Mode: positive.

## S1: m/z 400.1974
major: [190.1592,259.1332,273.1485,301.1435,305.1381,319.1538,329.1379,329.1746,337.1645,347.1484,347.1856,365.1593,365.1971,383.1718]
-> Ion formula C19H30NO8+; adduct and structure open. Elutes at 5.4 min.
Peak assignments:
  m/z 190.1592 C13H20N+
  m/z 259.1332 C16H19O3+
  m/z 273.1485 C17H21O3+
  m/z 301.1435 C18H21O4+
  m/z 305.1381 C17H21O5+
  m/z 319.1538 C18H23O5+
  m/z 329.1379 C19H21O5+
  m/z 337.1645 C18H25O6+
  m/z 347.1484 C19H23O6+
  m/z 365.1593 C19H25O7+

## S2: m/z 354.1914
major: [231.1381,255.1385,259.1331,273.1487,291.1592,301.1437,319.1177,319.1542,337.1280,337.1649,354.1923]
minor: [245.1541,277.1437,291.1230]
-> Likely formula C18H24O6 ([M+NH4]+, ion C18H28NO6+). Elutes at 5.5 min.
Peak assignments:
  m/z 231.1381 C15H19O2+
  m/z 245.1541 C16H21O2+
  m/z 255.1385 C17H19O2+
  m/z 259.1331 C16H19O3+
  m/z 273.1487 C17H21O3+
  m/z 277.1437 C16H21O4+
  m/z 291.1230 C16H19O5+
  m/z 291.1592 C17H23O4+
  m/z 301.1437 C18H21O4+
  m/z 319.1542 C18H23O5+
  m/z 337.1649 C18H25O6+
  m/z 354.1923 C18H28NO6+ (precursor)

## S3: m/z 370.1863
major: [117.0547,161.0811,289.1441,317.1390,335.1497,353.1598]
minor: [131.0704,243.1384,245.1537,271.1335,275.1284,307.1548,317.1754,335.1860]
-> Likely formula C18H24O7 ([M+NH4]+, ion C18H28NO7+). Elutes at 5.5 min.
Peak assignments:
  m/z 117.0547 C5H9O3+
  m/z 131.0704 C6H11O3+
  m/z 161.0811 C7H13O4+
  m/z 243.1384 C16H19O2+
  m/z 245.1537 C16H21O2+
  m/z 271.1335 C17H19O3+
  m/z 275.1284 C16H19O4+
  m/z 289.1441 C17H21O4+
  m/z 307.1548 C17H23O5+
  m/z 317.1390 C18H21O5+
  m/z 335.1497 C18H23O6+
  m/z 353.1598 C18H25O7+

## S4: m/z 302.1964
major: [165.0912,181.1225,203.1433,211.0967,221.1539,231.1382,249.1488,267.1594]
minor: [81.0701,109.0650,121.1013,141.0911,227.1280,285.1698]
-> Likely formula C15H24O5 ([M+NH4]+, ion C15H28NO5+). Elutes at 5.5 min.
Peak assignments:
  m/z 81.0701 C6H9+
  m/z 109.0650 C7H9O+
  m/z 141.0911 C8H13O2+
  m/z 165.0912 C10H13O2+
  m/z 181.1225 C11H17O2+
  m/z 203.1433 C14H19O+
  m/z 221.1539 C14H21O2+
  m/z 227.1280 C12H19O4+
  m/z 231.1382 C15H19O2+
  m/z 249.1488 C15H21O3+
  m/z 267.1594 C15H23O4+
  m/z 285.1698 C15H25O5+

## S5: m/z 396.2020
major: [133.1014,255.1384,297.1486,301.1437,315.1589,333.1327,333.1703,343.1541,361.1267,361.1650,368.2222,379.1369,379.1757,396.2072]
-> Likely formula C20H26O7 ([M+NH4]+, ion C20H30NO7+). Elutes at 5.5 min.
Peak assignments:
  m/z 255.1384 C17H19O2+
  m/z 297.1486 C19H21O3+
  m/z 301.1437 C18H21O4+
  m/z 315.1589 C19H23O4+
  m/z 333.1327 C18H21O6+
  m/z 333.1703 C19H25O5+
  m/z 343.1541 C20H23O5+
  m/z 361.1650 C20H25O6+
  m/z 379.1757 C20H27O7+

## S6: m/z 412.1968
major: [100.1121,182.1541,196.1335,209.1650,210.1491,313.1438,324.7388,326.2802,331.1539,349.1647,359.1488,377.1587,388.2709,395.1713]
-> Ion formula C20H30NO8+; adduct and structure open. Elutes at 5.5 min.
Peak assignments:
  m/z 182.1541 C11H20NO+
  m/z 196.1335 C11H18NO2+
  m/z 210.1491 C12H20NO2+
  m/z 313.1438 C19H21O4+
  m/z 331.1539 C19H23O5+
  m/z 349.1647 C19H25O6+
  m/z 359.1488 C20H23O6+
  m/z 395.1713 C20H27O8+

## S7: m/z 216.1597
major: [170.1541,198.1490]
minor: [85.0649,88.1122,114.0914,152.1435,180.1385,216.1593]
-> Likely formula C11H21NO3 ([M+H]+, ion C11H22NO3+). Class: Fatty Acyls. Elutes at 5.6 min.
Peak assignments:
  m/z 85.0649 C5H9O+
  m/z 88.1122 C5H14N+
  m/z 114.0914 C6H12NO+
  m/z 170.1541 C10H20NO+
  m/z 198.1490 C11H20NO2+
  m/z 216.1593 C11H22NO3+ (precursor)
Chance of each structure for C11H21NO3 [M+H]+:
  6-oxo-6-(pentylamino)hexanoic acid, CCCCCNC(=O)CCCCC(=O)O: 0.39
  6-(3-methylbutylamino)-6-oxohexanoic acid, CC(C)CCNC(=O)CCCCC(=O)O: 0.19
  6-(2-methylbutylamino)-6-oxohexanoic acid, CCC(C)CNC(=O)CCCCC(=O)O: 0.09
  other: 0.33

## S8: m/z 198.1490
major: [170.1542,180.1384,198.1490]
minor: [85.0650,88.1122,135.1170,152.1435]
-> Ion formula C11H20NO2+; adduct and structure open. Elutes at 5.6 min.
Peak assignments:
  m/z 85.0650 C5H9O+
  m/z 88.1122 C5H14N+
  m/z 152.1435 C10H18N+
  m/z 170.1542 C10H20NO+
  m/z 180.1384 C11H18NO+
  m/z 198.1490 C11H20NO2+ (precursor)

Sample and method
Source given for the study: Ocean Environmental Samples
Instrument: Q Exactive
Method: Q Exactive
Title: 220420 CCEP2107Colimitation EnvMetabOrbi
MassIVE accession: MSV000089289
